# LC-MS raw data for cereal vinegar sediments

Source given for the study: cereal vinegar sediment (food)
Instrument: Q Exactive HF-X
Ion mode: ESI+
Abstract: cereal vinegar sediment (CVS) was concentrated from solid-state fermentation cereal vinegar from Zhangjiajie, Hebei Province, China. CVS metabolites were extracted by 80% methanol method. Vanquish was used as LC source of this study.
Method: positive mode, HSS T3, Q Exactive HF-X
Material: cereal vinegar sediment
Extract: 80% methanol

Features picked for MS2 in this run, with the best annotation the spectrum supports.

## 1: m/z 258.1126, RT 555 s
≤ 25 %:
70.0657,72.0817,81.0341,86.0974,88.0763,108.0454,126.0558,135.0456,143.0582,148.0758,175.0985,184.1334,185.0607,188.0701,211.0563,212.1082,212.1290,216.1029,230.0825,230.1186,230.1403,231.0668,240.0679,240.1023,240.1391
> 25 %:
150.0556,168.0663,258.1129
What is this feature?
Composition C15H16NO3+; not identified further. Confidence 0.99.
Fragment ions: m/z 258.1129 C15H16NO3+ precursor; m/z 240.1023 C15H14NO2+ loss of H2O; m/z 230.1186 C14H16NO2+ loss of CO; m/z 230.0825 C13H12NO3+ loss of C2H4; m/z 216.1029 C13H14NO2+ loss of C2H2O; m/z 212.1082 C14H14NO+ loss of CH2O2; m/z 185.0607 C12H9O2+ loss of C3H7NO; m/z 168.0663 C8H10NO3+ loss of C7H6; m/z 150.0556 C8H8NO2+ loss of C7H8O; m/z 148.0758 C9H10NO+ loss of C6H6O2; m/z 135.0456 C8H7O2+ loss of C7H9NO; m/z 126.0558 C6H8NO2+ loss of C9H8O; m/z 108.0454 C6H6NO+ loss of C9H10O2; m/z 88.0763 C4H10NO+ loss of C11H6O2; m/z 81.0341 C5H5O+ loss of C10H11NO2; m/z 72.0817 C4H10N+ loss of C11H6O3; m/z 70.0657 C4H8N+ loss of C11H8O3

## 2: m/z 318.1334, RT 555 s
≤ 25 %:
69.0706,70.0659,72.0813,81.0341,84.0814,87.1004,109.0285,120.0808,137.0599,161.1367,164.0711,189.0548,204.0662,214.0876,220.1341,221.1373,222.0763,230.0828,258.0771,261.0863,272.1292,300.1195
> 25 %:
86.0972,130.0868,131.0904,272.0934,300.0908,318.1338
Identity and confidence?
Composition C17H20NO5+; not identified further. Confidence 0.93.
Fragment ions: m/z 318.1338 C17H20NO5+ precursor; m/z 272.1292 C16H18NO3+ loss of CH2O2; m/z 272.0934 C15H14NO4+ loss of C2H6O; m/z 258.0771 C14H12NO4+ loss of C3H8O; m/z 230.0828 C13H12NO3+ loss of C4H8O2; m/z 222.0763 C11H12NO4+ loss of C6H8O; m/z 220.1341 C13H18NO2+ loss of C4H2O3; m/z 214.0876 C13H12NO2+ loss of C4H8O3; m/z 204.0662 C11H10NO3+ loss of C6H10O2; m/z 189.0548 C11H9O3+ loss of C6H11NO2; m/z 164.0711 C9H10NO2+ loss of C8H10O3; m/z 137.0599 C8H9O2+ loss of C9H11NO3; m/z 130.0868 C6H12NO2+ loss of C11H8O3; m/z 120.0808 C8H10N+ loss of C9H10O5; m/z 109.0285 C6H5O2+; m/z 86.0972 C5H12N+; m/z 84.0814 C5H10N+; m/z 81.0341 C5H5O+; m/z 72.0813 C4H10N+; m/z 70.0659 C4H8N+; m/z 69.0706 C5H9+

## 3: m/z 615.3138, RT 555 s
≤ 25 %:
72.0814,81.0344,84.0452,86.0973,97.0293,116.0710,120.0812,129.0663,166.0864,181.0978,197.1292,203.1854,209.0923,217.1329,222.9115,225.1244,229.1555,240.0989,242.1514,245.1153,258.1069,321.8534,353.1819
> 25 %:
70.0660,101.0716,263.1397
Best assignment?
Likely formula C30H42N6O8 ([M+H]+, ion C30H43N6O8+). Confidence 0.97.
Fragment ions: m/z 263.1397 C14H19N2O3+; m/z 229.1555 C11H21N2O3+; m/z 225.1244 C11H17N2O3+; m/z 197.1292 C10H17N2O2+; m/z 166.0864 C9H12NO2+; m/z 120.0812 C8H10N+; m/z 116.0710 C5H10NO2+; m/z 101.0716 C4H9N2O+; m/z 86.0973 C5H12N+; m/z 84.0452 C4H6NO+; m/z 70.0660 C4H8N+

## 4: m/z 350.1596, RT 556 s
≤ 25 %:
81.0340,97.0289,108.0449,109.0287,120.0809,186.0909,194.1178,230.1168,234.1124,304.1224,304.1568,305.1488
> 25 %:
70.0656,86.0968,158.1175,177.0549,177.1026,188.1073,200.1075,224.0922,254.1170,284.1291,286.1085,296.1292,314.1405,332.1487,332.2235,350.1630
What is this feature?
Likely formula C18H23NO6 ([M+H]+, ion C18H24NO6+). Confidence 0.92.
Fragment ions: m/z 350.1630 C18H24NO6+ precursor; m/z 314.1405 C18H20NO4+ loss of 2 H2O; m/z 304.1568 C17H22NO4+ loss of CH2O2; m/z 296.1292 C18H18NO3+ loss of 3 H2O; m/z 286.1085 C16H16NO4+ loss of C2H8O2; m/z 284.1291 C17H18NO3+ loss of CH6O3; m/z 254.1170 C13H18O5+•; m/z 224.0922 C11H14NO4+ loss of C7H10O2; m/z 200.1075 C13H14NO+ loss of C5H10O5; m/z 194.1178 C11H16NO2+ loss of C7H8O4; m/z 188.1073 C12H14NO+ loss of C6H10O5; m/z 177.0549 C10H9O3+ loss of C8H15NO3; m/z 158.1175 C8H16NO2+ loss of C10H8O4; m/z 120.0809 C8H10N+; m/z 109.0287 C6H5O2+; m/z 108.0449 C6H6NO+; m/z 97.0289 C5H5O2+; m/z 86.0968 C5H12N+; m/z 81.0340 C5H5O+; m/z 70.0656 C4H8N+

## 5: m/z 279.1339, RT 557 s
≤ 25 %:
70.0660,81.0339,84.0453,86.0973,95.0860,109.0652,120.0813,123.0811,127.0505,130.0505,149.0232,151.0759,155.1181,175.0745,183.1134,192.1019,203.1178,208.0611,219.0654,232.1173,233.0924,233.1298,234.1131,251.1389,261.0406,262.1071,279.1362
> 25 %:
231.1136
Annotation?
Composition C14H19N2O4+; not identified further. Confidence 0.95.
Fragment ions: m/z 279.1362 C14H19N2O4+ precursor; m/z 234.1131 C13H16NO3+ loss of CH3NO; m/z 233.1298 C13H17N2O2+ loss of CH2O2; m/z 233.0924 C12H13N2O3+ loss of C2H6O; m/z 231.1136 C13H15N2O2+ loss of CH4O2; m/z 219.0654 C12H11O4+ loss of C2H8N2; m/z 208.0611 C10H10NO4+ loss of C4H9N; m/z 203.1178 C12H15N2O+ loss of C2H4O3; m/z 192.1019 C11H14NO2+ loss of C3H5NO2; m/z 183.1134 C9H15N2O2+ loss of C5H4O2; m/z 155.1181 C8H15N2O+ loss of C6H4O3; m/z 151.0759 C9H11O2+ loss of C5H8N2O2; m/z 149.0232 C8H5O3+ loss of C6H14N2O; m/z 127.0505 C5H7N2O2+ loss of C9H12O2; m/z 123.0811 C8H11O+ loss of C6H8N2O3; m/z 120.0813 C8H10N+ loss of C6H9NO4; m/z 109.0652 C7H9O+ loss of C7H10N2O3; m/z 95.0860 C7H11+ loss of C7H8N2O4; m/z 86.0973 C5H12N+ loss of C9H7NO4; m/z 84.0453 C4H6NO+ loss of C10H13NO3; m/z 81.0339 C5H5O+ loss of C9H14N2O3; m/z 70.0660 C4H8N+

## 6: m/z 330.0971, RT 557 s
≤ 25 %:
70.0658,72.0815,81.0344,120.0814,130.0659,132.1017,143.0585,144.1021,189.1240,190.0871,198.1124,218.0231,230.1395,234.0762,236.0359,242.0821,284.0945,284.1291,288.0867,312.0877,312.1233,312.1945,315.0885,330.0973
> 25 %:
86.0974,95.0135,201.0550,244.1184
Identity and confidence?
Composition C17H16NO6+; not identified further. Confidence 0.99.
Fragment ions: m/z 330.0973 C17H16NO6+ precursor; m/z 312.0877 C17H14NO5+ loss of H2O; m/z 242.0821 C14H12NO3+ loss of C3H4O3; m/z 234.0762 C12H12NO4+ loss of C5H4O2; m/z 201.0550 C12H9O3+ loss of C5H7NO3; m/z 190.0871 C11H12NO2+ loss of C6H4O4; m/z 130.0659 C9H8N+; m/z 120.0814 C8H10N+; m/z 95.0135 C5H3O2+; m/z 81.0344 C5H5O+; m/z 70.0658 C4H8N+

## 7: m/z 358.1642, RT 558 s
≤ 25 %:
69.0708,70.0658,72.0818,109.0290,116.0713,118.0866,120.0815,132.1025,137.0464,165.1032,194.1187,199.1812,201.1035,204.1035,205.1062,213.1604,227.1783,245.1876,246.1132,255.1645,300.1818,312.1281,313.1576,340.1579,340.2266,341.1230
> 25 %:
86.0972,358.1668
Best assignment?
Not annotated.

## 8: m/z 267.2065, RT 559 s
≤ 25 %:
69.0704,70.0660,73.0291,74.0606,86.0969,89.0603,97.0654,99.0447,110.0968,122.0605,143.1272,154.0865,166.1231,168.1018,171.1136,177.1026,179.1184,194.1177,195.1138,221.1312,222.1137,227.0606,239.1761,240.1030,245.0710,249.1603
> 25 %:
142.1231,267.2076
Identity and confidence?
Composition C15H27N2O2+; not identified further. Confidence 0.98.
Fragment ions: m/z 267.2076 C15H27N2O2+ precursor; m/z 239.1761 C13H23N2O2+ loss of C2H4; m/z 166.1231 C10H16NO+ loss of C5H11NO; m/z 154.0865 C8H12NO2+ loss of C7H15N; m/z 142.1231 C8H16NO+ loss of C7H11NO; m/z 97.0654 C6H9O+ loss of C9H18N2O; m/z 70.0660 C4H8N+ loss of C11H19NO2

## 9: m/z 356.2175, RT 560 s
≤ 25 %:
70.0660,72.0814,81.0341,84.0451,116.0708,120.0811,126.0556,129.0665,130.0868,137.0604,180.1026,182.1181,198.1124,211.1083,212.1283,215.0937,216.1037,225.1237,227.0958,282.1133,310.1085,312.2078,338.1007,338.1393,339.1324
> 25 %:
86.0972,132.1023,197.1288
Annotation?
Composition C17H30N3O5+; not identified further. Confidence 1.00.
Fragment ions: m/z 225.1237 C11H17N2O3+ loss of C6H13NO2; m/z 212.1283 C11H18NO3+ loss of C6H12N2O2; m/z 198.1124 C10H16NO3+ loss of C7H14N2O2; m/z 197.1288 C10H17N2O2+ loss of C7H13NO3; m/z 182.1181 C10H16NO2+ loss of C7H14N2O3; m/z 180.1026 C10H14NO2+ loss of C7H16N2O3; m/z 137.0604 C8H9O2+; m/z 132.1023 C6H14NO2+; m/z 129.0665 C5H9N2O2+; m/z 126.0556 C6H8NO2+; m/z 116.0708 C5H10NO2+; m/z 86.0972 C5H12N+; m/z 84.0451 C4H6NO+; m/z 81.0341 C5H5O+; m/z 72.0814 C4H10N+; m/z 70.0660 C4H8N+

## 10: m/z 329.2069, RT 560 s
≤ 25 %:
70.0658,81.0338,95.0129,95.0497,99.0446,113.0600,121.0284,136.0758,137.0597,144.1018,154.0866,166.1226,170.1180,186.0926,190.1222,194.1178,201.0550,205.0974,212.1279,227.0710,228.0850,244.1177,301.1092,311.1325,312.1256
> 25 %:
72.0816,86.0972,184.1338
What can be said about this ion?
Likely formula C16H28N2O5 ([M+H]+, ion C16H29N2O5+). Confidence 0.94.
Fragment ions: m/z 194.1178 C11H16NO2+ loss of C5H13NO3; m/z 184.1338 C10H18NO2+ loss of C6H11NO3; m/z 166.1226 C10H16NO+ loss of C6H13NO4; m/z 154.0866 C8H12NO2+ loss of C8H17NO3; m/z 144.1018 C7H14NO2+ loss of C9H15NO3; m/z 137.0597 C8H9O2+ loss of C8H20N2O3; m/z 113.0600 C6H9O2+; m/z 99.0446 C5H7O2+; m/z 95.0129 C5H3O2+; m/z 86.0972 C5H12N+; m/z 81.0338 C5H5O+; m/z 72.0816 C4H10N+; m/z 70.0658 C4H8N+

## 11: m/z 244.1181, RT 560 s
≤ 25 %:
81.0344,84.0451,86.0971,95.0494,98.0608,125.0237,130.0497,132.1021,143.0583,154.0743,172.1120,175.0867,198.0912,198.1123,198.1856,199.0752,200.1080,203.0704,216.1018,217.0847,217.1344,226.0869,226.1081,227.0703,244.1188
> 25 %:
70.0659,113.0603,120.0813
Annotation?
Composition C11H18NO5+; not identified further. Likely class: Carboxylic acids and derivatives. Confidence 0.98.
Fragment ions: m/z 244.1188 C11H18NO5+ precursor; m/z 132.1021 C6H14NO2+ loss of C5H4O3; m/z 125.0237 C6H5O3+ loss of C5H13NO2; m/z 120.0813 C8H10N+ loss of C3H8O5; m/z 113.0603 C6H9O2+ loss of C5H9NO3; m/z 98.0608 C5H8NO+ loss of C6H10O4; m/z 86.0971 C5H12N+ loss of C6H6O5; m/z 84.0451 C4H6NO+ loss of C7H12O4; m/z 81.0344 C5H5O+ loss of C6H13NO4; m/z 70.0659 C4H8N+ loss of C7H10O5

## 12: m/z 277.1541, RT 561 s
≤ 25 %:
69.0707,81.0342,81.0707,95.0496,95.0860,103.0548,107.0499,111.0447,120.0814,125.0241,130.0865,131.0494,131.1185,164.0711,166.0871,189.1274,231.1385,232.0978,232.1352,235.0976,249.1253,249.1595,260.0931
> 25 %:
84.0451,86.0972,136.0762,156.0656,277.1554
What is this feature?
Composition C15H21N2O3+; not identified further. Likely class: Carboxylic acids and derivatives. Confidence 1.00.
Fragment ions: m/z 277.1554 C15H21N2O3+ precursor; m/z 249.1253 C13H17N2O3+ loss of C2H4; m/z 232.1352 C14H18NO2+ loss of CH3NO; m/z 232.0978 C13H14NO3+ loss of C2H7N; m/z 189.1274 C13H17O+ loss of C2H4N2O2; m/z 166.0871 C9H12NO2+ loss of C6H9NO; m/z 164.0711 C9H10NO2+ loss of C6H11NO; m/z 156.0656 C7H10NO3+ loss of C8H11N; m/z 136.0762 C8H10NO+ loss of C7H11NO2; m/z 131.1185 C6H15N2O+ loss of C9H6O2; m/z 131.0494 C9H7O+ loss of C6H14N2O2; m/z 130.0865 C6H12NO2+ loss of C9H9NO; m/z 125.0241 C6H5O3+ loss of C9H16N2; m/z 120.0814 C8H10N+ loss of C7H11NO3; m/z 111.0447 C6H7O2+ loss of C9H14N2O; m/z 107.0499 C7H7O+ loss of C8H14N2O2; m/z 103.0548 C8H7+ loss of C7H14N2O3; m/z 95.0860 C7H11+ loss of C8H10N2O3; m/z 95.0496 C6H7O+ loss of C9H14N2O2; m/z 86.0972 C5H12N+ loss of C10H9NO3; m/z 84.0451 C4H6NO+ loss of C11H15NO2; m/z 81.0707 C6H9+ loss of C9H12N2O3; m/z 81.0342 C5H5O+ loss of C10H16N2O2; m/z 69.0707 C5H9+

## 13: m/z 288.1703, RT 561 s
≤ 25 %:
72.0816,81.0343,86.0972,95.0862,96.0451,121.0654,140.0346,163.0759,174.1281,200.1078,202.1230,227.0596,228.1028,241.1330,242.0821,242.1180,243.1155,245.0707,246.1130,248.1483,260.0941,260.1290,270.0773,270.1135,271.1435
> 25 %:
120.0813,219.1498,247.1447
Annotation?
Best ion formula, uncertain: C16H22N3O2+. Confidence 0.72.
Fragment ions: m/z 247.1447 C14H19N2O2+ loss of C2H3N; m/z 242.1180 C15H16NO2+ loss of CH6N2; m/z 219.1498 C13H19N2O+ loss of C3H3NO; m/z 202.1230 C13H16NO+ loss of C3H6N2O; m/z 174.1281 C12H16N+ loss of C4H6N2O2; m/z 120.0813 C8H10N+ loss of C8H12N2O2; m/z 86.0972 C5H12N+; m/z 81.0343 C5H5O+; m/z 72.0816 C4H10N+

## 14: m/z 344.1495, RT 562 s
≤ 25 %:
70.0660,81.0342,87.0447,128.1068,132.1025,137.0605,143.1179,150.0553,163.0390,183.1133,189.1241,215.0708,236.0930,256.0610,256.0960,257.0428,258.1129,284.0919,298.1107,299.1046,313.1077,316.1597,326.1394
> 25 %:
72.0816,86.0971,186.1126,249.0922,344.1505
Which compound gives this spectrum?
Best ion formula, uncertain: C19H22NO5+. Confidence 0.72.
Fragment ions: m/z 344.1505 C19H22NO5+ precursor; m/z 326.1394 C19H20NO4+ loss of H2O; m/z 313.1077 C18H17O5+ loss of CH5N; m/z 258.1129 C15H16NO3+ loss of C4H6O2; m/z 256.0610 C14H10NO4+ loss of C5H12O; m/z 249.0922 C17H13O2+ loss of C2H9NO3; m/z 236.0930 C12H14NO4+ loss of C7H8O; m/z 215.0708 C13H11O3+ loss of C6H11NO2; m/z 186.1126 C9H16NO3+ loss of C10H6O2; m/z 163.0390 C9H7O3+ loss of C10H15NO2; m/z 150.0553 C8H8NO2+ loss of C11H14O3; m/z 137.0605 C8H9O2+; m/z 132.1025 C6H14NO2+; m/z 128.1068 C7H14NO+; m/z 87.0447 C4H7O2+; m/z 86.0971 C5H12N+; m/z 81.0342 C5H5O+; m/z 72.0816 C4H10N+; m/z 70.0660 C4H8N+

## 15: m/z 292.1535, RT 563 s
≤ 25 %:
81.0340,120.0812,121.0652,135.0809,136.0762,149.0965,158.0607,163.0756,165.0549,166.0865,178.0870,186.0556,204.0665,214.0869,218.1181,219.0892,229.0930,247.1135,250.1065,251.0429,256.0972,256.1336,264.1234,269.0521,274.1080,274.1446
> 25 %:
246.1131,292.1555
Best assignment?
Likely formula C16H21NO4 ([M+H]+, ion C16H22NO4+). Confidence 0.81.
Fragment ions: m/z 292.1555 C16H22NO4+ precursor; m/z 274.1446 C16H20NO3+ loss of H2O; m/z 246.1131 C14H16NO3+ loss of C2H6O; m/z 218.1181 C13H16NO2+ loss of C3H6O2; m/z 214.0869 C13H12NO2+ loss of C3H10O2; m/z 204.0665 C11H10NO3+ loss of C5H12O; m/z 166.0865 C9H12NO2+ loss of C7H10O2; m/z 165.0549 C9H9O3+ loss of C7H13NO; m/z 163.0756 C10H11O2+ loss of C6H11NO2; m/z 149.0965 C10H13O+ loss of C6H9NO3; m/z 136.0762 C8H10NO+ loss of C8H12O3; m/z 135.0809 C9H11O+ loss of C7H11NO3; m/z 120.0812 C8H10N+ loss of C8H12O4

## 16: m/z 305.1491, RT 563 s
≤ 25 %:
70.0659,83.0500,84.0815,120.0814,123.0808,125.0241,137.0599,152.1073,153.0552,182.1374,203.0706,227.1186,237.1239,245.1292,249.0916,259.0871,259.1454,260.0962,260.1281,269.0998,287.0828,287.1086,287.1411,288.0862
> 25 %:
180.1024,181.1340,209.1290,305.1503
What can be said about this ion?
Likely formula C16H20N2O4 ([M+H]+, ion C16H21N2O4+). Confidence 0.85.
Fragment ions: m/z 305.1503 C16H21N2O4+ precursor; m/z 237.1239 C12H17N2O3+ loss of C4H4O; m/z 209.1290 C11H17N2O2+ loss of C5H4O2; m/z 181.1340 C10H17N2O+ loss of C6H4O3; m/z 180.1024 C10H14NO2+ loss of C6H7NO2; m/z 152.1073 C9H14NO+ loss of C7H7NO3; m/z 120.0814 C8H10N+ loss of C8H11NO4; m/z 84.0815 C5H10N+; m/z 83.0500 C5H7O+; m/z 70.0659 C4H8N+

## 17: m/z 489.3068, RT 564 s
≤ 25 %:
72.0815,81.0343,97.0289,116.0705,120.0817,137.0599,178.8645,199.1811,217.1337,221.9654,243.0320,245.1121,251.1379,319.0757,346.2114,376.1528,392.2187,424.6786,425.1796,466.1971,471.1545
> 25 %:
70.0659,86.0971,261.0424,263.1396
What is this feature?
Likely formula C26H40N4O5 ([M+H]+, ion C26H41N4O5+). Likely class: Polypeptides. Confidence 0.93.
Fragment ions: m/z 392.2187 C20H30N3O5+ loss of C6H11N; m/z 263.1396 C14H19N2O3+; m/z 217.1337 C13H17N2O+; m/z 199.1811 C11H23N2O+; m/z 137.0599 C8H9O2+; m/z 120.0817 C8H10N+; m/z 116.0705 C5H10NO2+; m/z 97.0289 C5H5O2+; m/z 86.0971 C5H12N+; m/z 81.0343 C5H5O+; m/z 72.0815 C4H10N+; m/z 70.0659 C4H8N+
Ranked candidates for C26H40N4O5 [M+H]+: 0.07 CCC(C)C(NC(=O)C(N)CC(C)C)C(=O)N1CCCC1C(=O)NC(Cc1ccccc1)C(=O)O (in silico); 0.05 CC(C)CC(N)C(=O)NC(CC(C)C)C(=O)N1CCCC1C(=O)NC(Cc1ccccc1)C(=O)O (in silico); 0.04 CCC(C)C(N)C(=O)NC(C(=O)N1CCCC1C(=O)NC(Cc1ccccc1)C(=O)O)C(C)CC (in silico); 0.03 CCC(C)C(N)C(=O)NC(CC(C)C)C(=O)N1CCCC1C(=O)NC(Cc1ccccc1)C(=O)O (in silico); 0.81 other

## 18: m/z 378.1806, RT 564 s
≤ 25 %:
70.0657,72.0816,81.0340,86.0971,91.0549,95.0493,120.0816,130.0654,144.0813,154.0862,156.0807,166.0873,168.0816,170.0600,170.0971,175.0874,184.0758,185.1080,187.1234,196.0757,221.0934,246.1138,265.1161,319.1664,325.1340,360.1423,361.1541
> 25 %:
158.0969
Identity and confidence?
Likely formula C22H23N3O3 ([M+H]+, ion C22H24N3O3+). Confidence 0.98.
Fragment ions: m/z 196.0757 C13H10NO+ loss of C9H14N2O2; m/z 187.1234 C12H15N2+ loss of C10H9NO3; m/z 185.1080 C12H13N2+ loss of C10H11NO3; m/z 184.0758 C12H10NO+ loss of C10H14N2O2; m/z 175.0874 C10H11N2O+; m/z 170.0971 C12H12N+; m/z 170.0600 C11H8NO+; m/z 168.0816 C12H10N+; m/z 166.0873 C9H12NO2+; m/z 158.0969 C11H12N+; m/z 156.0807 C11H10N+; m/z 154.0862 C8H12NO2+; m/z 144.0813 C10H10N+; m/z 130.0654 C9H8N+; m/z 120.0816 C8H10N+; m/z 86.0971 C5H12N+; m/z 81.0340 C5H5O+; m/z 70.0657 C4H8N+

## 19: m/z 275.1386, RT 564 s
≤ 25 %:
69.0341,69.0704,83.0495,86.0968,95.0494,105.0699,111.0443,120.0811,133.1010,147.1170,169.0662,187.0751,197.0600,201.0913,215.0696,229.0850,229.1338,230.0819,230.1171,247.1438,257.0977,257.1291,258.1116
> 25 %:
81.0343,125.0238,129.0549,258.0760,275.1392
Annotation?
Likely formula C15H18N2O3 ([M+H]+, ion C15H19N2O3+). Confidence 0.71.
Fragment ions: m/z 275.1392 C15H19N2O3+ precursor; m/z 257.1291 C15H17N2O2+ loss of H2O; m/z 230.0819 C13H12NO3+ loss of C2H7N; m/z 229.1338 C14H17N2O+ loss of CH2O2; m/z 201.0913 C13H13O2+ loss of C2H6N2O; m/z 197.0600 C13H9O2+ loss of C2H10N2O; m/z 169.0662 C12H9O+ loss of C3H10N2O2; m/z 147.1170 C11H15+ loss of C4H4N2O3; m/z 133.1010 C10H13+ loss of C5H6N2O3; m/z 129.0549 C6H9O3+ loss of C9H10N2; m/z 125.0238 C6H5O3+ loss of C9H14N2; m/z 120.0811 C8H10N+ loss of C7H9NO3; m/z 111.0443 C6H7O2+ loss of C9H12N2O; m/z 105.0699 C8H9+ loss of C7H10N2O3; m/z 95.0494 C6H7O+ loss of C9H12N2O2; m/z 86.0968 C5H12N+ loss of C10H7NO3; m/z 83.0495 C5H7O+ loss of C10H12N2O2; m/z 81.0343 C5H5O+ loss of C10H14N2O2; m/z 69.0704 C5H9+; m/z 69.0341 C4H5O+

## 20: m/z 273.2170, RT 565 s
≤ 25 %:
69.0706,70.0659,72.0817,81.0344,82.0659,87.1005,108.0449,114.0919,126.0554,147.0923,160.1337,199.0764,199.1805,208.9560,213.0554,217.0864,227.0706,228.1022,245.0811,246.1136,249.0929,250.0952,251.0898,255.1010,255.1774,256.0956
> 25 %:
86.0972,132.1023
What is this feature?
Likely formula C14H28N2O3 ([M+H]+, ion C14H29N2O3+). Likely class: Carboxylic acids and derivatives. Confidence 0.99.
Fragment ions: m/z 160.1337 C8H18NO2+ loss of C6H11NO; m/z 132.1023 C6H14NO2+ loss of C8H15NO; m/z 114.0919 C6H12NO+ loss of C8H17NO2; m/z 108.0449 C6H6NO+ loss of C8H23NO2; m/z 86.0972 C5H12N+ loss of C9H17NO3

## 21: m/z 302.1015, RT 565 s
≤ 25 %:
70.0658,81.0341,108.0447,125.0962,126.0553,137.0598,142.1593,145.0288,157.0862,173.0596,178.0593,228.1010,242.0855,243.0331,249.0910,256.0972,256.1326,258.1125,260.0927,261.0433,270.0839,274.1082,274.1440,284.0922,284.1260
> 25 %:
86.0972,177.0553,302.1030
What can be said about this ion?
Best ion formula, uncertain: C16H16NO5+. Confidence 0.84.
Fragment ions: m/z 302.1030 C16H16NO5+ precursor; m/z 284.0922 C16H14NO4+ loss of H2O; m/z 274.1082 C15H16NO4+ loss of CO; m/z 260.0927 C14H14NO4+ loss of C2H2O; m/z 256.0972 C15H14NO3+ loss of CH2O2; m/z 177.0553 C10H9O3+ loss of C6H7NO2; m/z 173.0596 C11H9O2+ loss of C5H7NO3; m/z 145.0288 C9H5O2+ loss of C7H11NO3; m/z 126.0553 C6H8NO2+ loss of C10H8O3; m/z 108.0447 C6H6NO+ loss of C10H10O4; m/z 81.0341 C5H5O+; m/z 70.0658 C4H8N+

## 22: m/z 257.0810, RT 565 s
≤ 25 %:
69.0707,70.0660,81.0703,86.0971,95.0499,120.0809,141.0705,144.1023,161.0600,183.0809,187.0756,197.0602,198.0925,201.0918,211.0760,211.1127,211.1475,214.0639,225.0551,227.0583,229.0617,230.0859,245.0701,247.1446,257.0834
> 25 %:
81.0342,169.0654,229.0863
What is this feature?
Composition C15H13O4+; not identified further. Confidence 1.00.
Fragment ions: m/z 257.0834 C15H13O4+ precursor; m/z 229.0863 C14H13O3+ loss of CO; m/z 225.0551 C14H9O3+ loss of CH4O; m/z 211.0760 C14H11O2+ loss of CH2O2; m/z 201.0918 C13H13O2+ loss of C2O2; m/z 197.0602 C13H9O2+ loss of C2H4O2; m/z 187.0756 C12H11O2+ loss of C3H2O2; m/z 169.0654 C12H9O+ loss of C3H4O3; m/z 81.0342 C5H5O+ loss of C10H8O3
